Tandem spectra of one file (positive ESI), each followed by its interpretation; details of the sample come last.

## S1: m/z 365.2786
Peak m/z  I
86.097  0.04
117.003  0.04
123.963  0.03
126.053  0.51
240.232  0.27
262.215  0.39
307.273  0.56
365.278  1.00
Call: [M+Na]+ of C19H38N2O3: Lauramidopropyl betaine, CCCCCCCCCCCC(=O)NCCC[N+](C)(C)CC(=O)[O-], or an isomer much like it. Class: Carboxylic acids and derivatives. RT = 4.3 min.
Structure candidates for C19H38N2O3 [M+Na]+, most likely first: Lauramidopropyl betaine, CCCCCCCCCCCC(=O)NCCC[N+](C)(C)CC(=O)[O-] 94%; other 6%

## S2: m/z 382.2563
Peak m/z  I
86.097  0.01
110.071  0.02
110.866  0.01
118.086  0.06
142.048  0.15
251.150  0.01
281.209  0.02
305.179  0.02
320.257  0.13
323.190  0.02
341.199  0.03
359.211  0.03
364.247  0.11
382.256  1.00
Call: Ion C19H37NNaO5+, likely [M+Na]+ of C19H37NO5; structure open. Class: Carboxylic acids and derivatives. RT = 4.2 min.
Structure candidates for C19H37NO5 [M+Na]+, most likely first: CCCCCCCCCCCCC(O)CC(=O)NC(C(=O)O)C(C)O (in silico) 15%; other 85%

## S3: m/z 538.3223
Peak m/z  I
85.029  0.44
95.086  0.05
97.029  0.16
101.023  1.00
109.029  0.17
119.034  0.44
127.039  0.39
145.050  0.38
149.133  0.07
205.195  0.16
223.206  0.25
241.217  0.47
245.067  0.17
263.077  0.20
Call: Ion C25H48NO11+, likely [M+NH4]+ of C25H44O11; structure open. RT = 4.2 min

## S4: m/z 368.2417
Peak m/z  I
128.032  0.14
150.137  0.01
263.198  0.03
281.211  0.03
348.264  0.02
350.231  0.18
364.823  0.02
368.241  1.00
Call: Ion C18H35NNaO5+, likely [M+Na]+ of C18H35NO5; structure open. RT = 4.1 min

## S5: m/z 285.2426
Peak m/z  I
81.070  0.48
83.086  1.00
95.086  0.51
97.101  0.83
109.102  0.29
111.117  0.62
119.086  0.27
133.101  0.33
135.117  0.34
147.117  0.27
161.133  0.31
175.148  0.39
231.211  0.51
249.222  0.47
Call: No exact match. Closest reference: 12-Hydroxy lauric acid, O=C(O)CCCCCCCCCCCO ([M+H]+ 217.1798), shifted by +68.0626 (+C5H8). Formula C17H32O3, [M+H]+. The formula is firmer than the structure. RT = 4.2 min

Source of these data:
Organism or sample type: Bacillus subtilis
MS platform: Q Exactive
Study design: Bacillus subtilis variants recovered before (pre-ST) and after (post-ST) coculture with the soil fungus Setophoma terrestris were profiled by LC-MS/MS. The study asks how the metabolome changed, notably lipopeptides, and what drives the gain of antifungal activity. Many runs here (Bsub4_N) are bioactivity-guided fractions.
Project: Bacillus-Fungus interaction IV
Tags: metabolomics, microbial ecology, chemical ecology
